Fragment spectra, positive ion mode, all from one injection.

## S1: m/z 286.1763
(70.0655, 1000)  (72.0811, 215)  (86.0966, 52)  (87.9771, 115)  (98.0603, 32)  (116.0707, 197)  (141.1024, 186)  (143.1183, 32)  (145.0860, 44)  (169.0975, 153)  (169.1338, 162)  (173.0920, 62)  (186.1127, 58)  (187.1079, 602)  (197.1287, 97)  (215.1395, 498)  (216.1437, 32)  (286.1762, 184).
Likely formula C13H23N3O4 ([M+H]+, ion C13H24N3O4+). Confidence 0.97. RT = 0.4 min.
Peak formulas, by exact mass: m/z 286.1762 C13H24N3O4+ (precursor); m/z 215.1395 C10H19N2O3+ loss of C3H5NO; m/z 197.1287 C10H17N2O2+ loss of C3H7NO2; m/z 187.1079 C8H15N2O3+ loss of C5H9NO; m/z 186.1127 C9H16NO3+; m/z 173.0920 C7H13N2O3+; m/z 169.1338 C9H17N2O+; m/z 169.0975 C8H13N2O2+; m/z 145.0860 C7H13O3+; m/z 141.1024 C7H13N2O+; m/z 116.0707 C5H10NO2+; m/z 86.0966 C5H12N+; m/z 72.0811 C4H10N+; m/z 70.0655 C4H8N+

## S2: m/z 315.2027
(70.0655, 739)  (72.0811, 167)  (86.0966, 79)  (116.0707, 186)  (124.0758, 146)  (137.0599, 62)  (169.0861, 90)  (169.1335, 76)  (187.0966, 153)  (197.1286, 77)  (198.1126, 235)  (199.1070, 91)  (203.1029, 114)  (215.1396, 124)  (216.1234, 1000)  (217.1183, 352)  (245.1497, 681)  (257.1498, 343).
Likely formula C14H26N4O4 ([M+H]+, ion C14H27N4O4+). Confidence 0.84. RT = 0.5 min.
Peak formulas, by exact mass: m/z 257.1498 C12H21N2O4+ loss of C2H6N2; m/z 245.1497 C11H21N2O4+ loss of C3H6N2; m/z 217.1183 C9H17N2O4+ loss of C5H10N2; m/z 216.1234 C10H18NO4+ loss of C4H9N3; m/z 215.1396 C10H19N2O3+; m/z 203.1029 C8H15N2O4+; m/z 199.1070 C9H15N2O3+; m/z 198.1126 C10H16NO3+; m/z 197.1286 C10H17N2O2+; m/z 187.0966 C9H15O4+; m/z 169.1335 C9H17N2O+; m/z 169.0861 C9H13O3+; m/z 137.0599 C8H9O2+; m/z 124.0758 C7H10NO+; m/z 116.0707 C5H10NO2+; m/z 86.0966 C5H12N+; m/z 72.0811 C4H10N+; m/z 70.0655 C4H8N+

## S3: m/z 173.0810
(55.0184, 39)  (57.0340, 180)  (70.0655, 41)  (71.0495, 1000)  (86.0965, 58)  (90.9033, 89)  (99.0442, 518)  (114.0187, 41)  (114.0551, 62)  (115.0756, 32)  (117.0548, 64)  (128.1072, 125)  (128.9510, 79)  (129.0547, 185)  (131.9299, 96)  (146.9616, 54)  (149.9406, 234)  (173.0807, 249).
Ion formula C8H13O4+; adduct and structure open. Confidence 0.99. RT = 0.5 min.
Structure candidates for C8H14O5 [M+H-H2O]+, most likely first: 2,3-dihydroxypropyl 5-oxopentanoate, O=CCCCC(=O)OCC(O)CO (0.22); 1,3-dihydroxypropan-2-yl 4-oxopentanoate, CC(=O)CCC(=O)OC(CO)CO (0.03); other (0.75)
Peak formulas, by exact mass: m/z 173.0807 C8H13O4+ (precursor); m/z 129.0547 C6H9O3+ loss of C2H4O; m/z 117.0548 C5H9O3+ loss of C3H4O; m/z 99.0442 C5H7O2+ loss of C3H6O2; m/z 71.0495 C4H7O+; m/z 57.0340 C3H5O+

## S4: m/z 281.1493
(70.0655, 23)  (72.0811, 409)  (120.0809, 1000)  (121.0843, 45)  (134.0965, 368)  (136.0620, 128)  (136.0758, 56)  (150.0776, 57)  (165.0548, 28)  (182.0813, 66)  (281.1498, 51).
Likely formula C14H20N2O4 ([M+H]+, ion C14H21N2O4+). Class: Carboxylic acids and derivatives. Confidence 0.98. RT = 0.5 min.
Structure candidates for C14H20N2O4 [M+H]+, most likely first: Val-Tyr, CC(C)C(N)C(=O)NC(Cc1ccc(O)cc1)C(=O)O (0.11); other (0.89)
Peak formulas, by exact mass: m/z 281.1498 C14H21N2O4+ (precursor); m/z 182.0813 C9H12NO3+ loss of C5H9NO; m/z 136.0758 C8H10NO+; m/z 134.0965 C9H12N+; m/z 120.0809 C8H10N+; m/z 72.0811 C4H10N+

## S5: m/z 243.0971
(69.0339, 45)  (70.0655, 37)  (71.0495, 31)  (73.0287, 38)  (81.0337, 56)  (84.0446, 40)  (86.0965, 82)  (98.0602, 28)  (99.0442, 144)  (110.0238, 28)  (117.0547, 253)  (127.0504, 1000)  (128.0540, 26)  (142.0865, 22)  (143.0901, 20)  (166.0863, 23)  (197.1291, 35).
[M+H]+ of Thymidine (C10H14N2O5); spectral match. Cc1cn(C2CC(O)C(CO)O2)c(=O)nc1O. Class: Nucleosides, nucleotides, and analogues / Pyrimidine nucleosides. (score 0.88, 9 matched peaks). RT = 0.5 min.
Peak formulas, by exact mass: m/z 127.0504 C5H7N2O2+ (*n1cc(C)c(O)nc1=O); m/z 117.0547 C5H9O3+ (*C1CC(O)C(CO)O1); m/z 110.0238 C5H4NO2+; m/z 99.0442 C5H7O2+; m/z 84.0446 C4H6NO+; m/z 81.0337 C5H5O+; m/z 73.0287 C3H5O2+; m/z 71.0495 C4H7O+; m/z 69.0339 C4H5O+

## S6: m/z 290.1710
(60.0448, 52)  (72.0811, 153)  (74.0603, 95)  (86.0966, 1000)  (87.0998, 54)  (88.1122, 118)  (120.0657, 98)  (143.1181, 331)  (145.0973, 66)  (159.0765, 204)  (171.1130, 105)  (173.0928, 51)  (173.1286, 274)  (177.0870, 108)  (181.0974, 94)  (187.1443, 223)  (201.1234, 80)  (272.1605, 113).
Likely formula C12H23N3O5 ([M+H]+, ion C12H24N3O5+). Confidence 0.96. RT = 0.5 min.
Structure candidates for C12H23N3O5 [M+H]+, most likely first: Gly-Ile-Thr, CCC(C)C(NC(=O)CN)C(=O)NC(C(=O)O)C(C)O (0.23); Gly-Leu-Thr, CC(C)CC(NC(=O)CN)C(=O)NC(C(=O)O)C(C)O (0.05); other (0.72)
Peak formulas, by exact mass: m/z 272.1605 C12H22N3O4+ loss of H2O; m/z 201.1234 C9H17N2O3+ loss of C3H7NO2; m/z 187.1443 C9H19N2O2+; m/z 181.0974 C9H13N2O2+; m/z 177.0870 C6H13N2O4+; m/z 173.1286 C8H17N2O2+; m/z 173.0928 C7H13N2O3+; m/z 171.1130 C8H15N2O2+; m/z 159.0765 C6H11N2O3+; m/z 145.0973 C6H13N2O2+; m/z 143.1181 C7H15N2O+; m/z 120.0657 C4H10NO3+; m/z 88.1122 C5H14N+; m/z 86.0966 C5H12N+; m/z 74.0603 C3H8NO+; m/z 72.0811 C4H10N+; m/z 60.0448 C2H6NO+

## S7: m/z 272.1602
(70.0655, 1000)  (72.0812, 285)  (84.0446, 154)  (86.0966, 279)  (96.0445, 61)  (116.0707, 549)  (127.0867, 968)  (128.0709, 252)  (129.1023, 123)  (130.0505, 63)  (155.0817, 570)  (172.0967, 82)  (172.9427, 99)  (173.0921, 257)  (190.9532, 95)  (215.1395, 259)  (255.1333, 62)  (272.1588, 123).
Likely formula C12H21N3O4 ([M+H]+, ion C12H22N3O4+). Confidence 0.95. RT = 0.5 min.
Structure candidates for C12H21N3O4 [M+H]+, most likely first: Gly-Pro-Val, CC(C)C(NC(=O)C1CCCN1C(=O)CN)C(=O)O (0.14); other (0.86)
Peak formulas, by exact mass: m/z 272.1588 C12H22N3O4+ (precursor); m/z 255.1333 C12H19N2O4+ loss of NH3; m/z 215.1395 C10H19N2O3+ loss of C2H3NO; m/z 173.0921 C7H13N2O3+ loss of C5H9NO; m/z 172.0967 C8H14NO3+; m/z 155.0817 C7H11N2O2+; m/z 130.0505 C5H8NO3+; m/z 129.1023 C6H13N2O+; m/z 128.0709 C6H10NO2+; m/z 127.0867 C6H11N2O+; m/z 116.0707 C5H10NO2+; m/z 96.0445 C5H6NO+; m/z 86.0966 C5H12N+; m/z 84.0446 C4H6NO+; m/z 72.0812 C4H10N+; m/z 70.0655 C4H8N+

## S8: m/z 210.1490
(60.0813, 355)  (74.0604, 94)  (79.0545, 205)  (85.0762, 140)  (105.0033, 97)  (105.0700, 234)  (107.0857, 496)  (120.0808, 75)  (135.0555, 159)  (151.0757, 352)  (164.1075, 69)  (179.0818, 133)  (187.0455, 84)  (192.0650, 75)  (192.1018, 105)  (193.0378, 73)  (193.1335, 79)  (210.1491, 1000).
Ion formula C12H20NO2+; adduct and structure open. Confidence 1.00. RT = 0.5 min.
Peak formulas, by exact mass: m/z 210.1491 C12H20NO2+ (precursor); m/z 164.1075 C10H14NO+ loss of C2H6O; m/z 151.0757 C9H11O2+ loss of C3H9N; m/z 120.0808 C8H10N+ loss of C4H10O2; m/z 107.0857 C8H11+; m/z 105.0700 C8H9+; m/z 79.0545 C6H7+; m/z 74.0604 C3H8NO+; m/z 60.0813 C3H10N+

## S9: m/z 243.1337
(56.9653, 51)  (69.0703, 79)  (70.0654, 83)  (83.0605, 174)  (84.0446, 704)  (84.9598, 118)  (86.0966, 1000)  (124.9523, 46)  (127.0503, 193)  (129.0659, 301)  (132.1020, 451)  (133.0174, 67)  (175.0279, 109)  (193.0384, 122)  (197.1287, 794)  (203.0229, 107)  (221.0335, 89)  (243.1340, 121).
Ion formula C11H19N2O4+; adduct and structure open. Class: Carboxylic acids and derivatives. Confidence 1.00. RT = 0.6 min.
Peak formulas, by exact mass: m/z 243.1340 C11H19N2O4+ (precursor); m/z 197.1287 C10H17N2O2+ loss of CH2O2; m/z 132.1020 C6H14NO2+; m/z 129.0659 C5H9N2O2+; m/z 127.0503 C5H7N2O2+; m/z 86.0966 C5H12N+; m/z 84.0446 C4H6NO+; m/z 83.0605 C4H7N2+; m/z 70.0654 C4H8N+; m/z 69.0703 C5H9+

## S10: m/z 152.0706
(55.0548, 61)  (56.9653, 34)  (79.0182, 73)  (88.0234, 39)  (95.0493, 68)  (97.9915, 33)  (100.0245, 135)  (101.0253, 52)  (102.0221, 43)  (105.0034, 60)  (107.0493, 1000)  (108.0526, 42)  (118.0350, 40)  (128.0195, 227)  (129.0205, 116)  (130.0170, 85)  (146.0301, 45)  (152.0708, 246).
Ion formula C8H10NO2+; adduct and structure open. Confidence 0.99. RT = 0.6 min.
Peak formulas, by exact mass: m/z 152.0708 C8H10NO2+ (precursor); m/z 107.0493 C7H7O+ loss of CH3NO; m/z 95.0493 C6H7O+ loss of C2H3NO; m/z 79.0182 C5H3O+ loss of C3H7NO; m/z 55.0548 C4H7+ loss of C4H3NO2

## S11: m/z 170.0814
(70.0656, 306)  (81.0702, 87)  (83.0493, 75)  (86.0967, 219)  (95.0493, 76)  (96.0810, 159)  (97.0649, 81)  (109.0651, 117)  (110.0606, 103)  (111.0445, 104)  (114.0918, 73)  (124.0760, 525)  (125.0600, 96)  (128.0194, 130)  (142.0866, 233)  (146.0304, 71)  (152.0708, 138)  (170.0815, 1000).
Likely formula C8H11NO3 ([M+H]+, ion C8H12NO3+). Confidence 0.84. RT = 0.6 min.
Peak formulas, by exact mass: m/z 170.0815 C8H12NO3+ (precursor); m/z 152.0708 C8H10NO2+ loss of H2O; m/z 142.0866 C7H12NO2+ loss of CO; m/z 125.0600 C7H9O2+ loss of CH3NO; m/z 124.0760 C7H10NO+ loss of CH2O2; m/z 114.0918 C6H12NO+ loss of C2O2; m/z 111.0445 C6H7O2+ loss of C2H5NO; m/z 110.0606 C6H8NO+ loss of C2H4O2; m/z 109.0651 C7H9O+ loss of CH3NO2; m/z 97.0649 C6H9O+ loss of C2H3NO2; m/z 96.0810 C6H10N+ loss of C2H2O3; m/z 95.0493 C6H7O+ loss of C2H5NO2; m/z 86.0967 C5H12N+ loss of C3O3; m/z 83.0493 C5H7O+ loss of C3H5NO2; m/z 81.0702 C6H9+ loss of C2H3NO3; m/z 70.0656 C4H8N+

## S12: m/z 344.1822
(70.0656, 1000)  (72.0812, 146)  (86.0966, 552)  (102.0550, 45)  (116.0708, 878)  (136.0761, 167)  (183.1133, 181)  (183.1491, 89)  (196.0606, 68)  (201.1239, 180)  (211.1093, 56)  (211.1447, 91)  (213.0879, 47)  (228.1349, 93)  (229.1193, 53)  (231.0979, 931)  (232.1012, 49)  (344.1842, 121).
Likely formula C15H25N3O6 ([M+H]+, ion C15H26N3O6+). Class: Polypeptides. Confidence 0.97. RT = 0.7 min.
Structure candidates for C15H25N3O6 [M+H]+, most likely first: Ile-Asp-Pro, CCC(C)C(N)C(=O)NC(CC(=O)O)C(=O)N1CCCC1C(=O)O (0.49); Leu-Asp-Pro, CC(C)CC(N)C(=O)NC(CC(=O)O)C(=O)N1CCCC1C(=O)O (0.11); other (0.40)
Peak formulas, by exact mass: m/z 344.1842 C15H26N3O6+ (precursor); m/z 231.0979 C9H15N2O5+; m/z 229.1193 C10H17N2O4+; m/z 228.1349 C10H18N3O3+; m/z 213.0879 C9H13N2O4+; m/z 211.1447 C11H19N2O2+; m/z 211.1093 C10H15N2O3+; m/z 201.1239 C9H17N2O3+; m/z 196.0606 C9H10NO4+; m/z 183.1491 C10H19N2O+; m/z 183.1133 C9H15N2O2+; m/z 136.0761 C8H10NO+; m/z 116.0708 C5H10NO2+; m/z 102.0550 C4H8NO2+; m/z 86.0966 C5H12N+; m/z 72.0812 C4H10N+; m/z 70.0656 C4H8N+

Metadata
Source given for the study: environmental samples
Mass spectrometer: Q Exactive
Preparation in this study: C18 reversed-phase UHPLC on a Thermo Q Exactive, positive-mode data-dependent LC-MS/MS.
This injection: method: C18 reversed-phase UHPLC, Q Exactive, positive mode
Dataset: EMP 500 Metabolomics
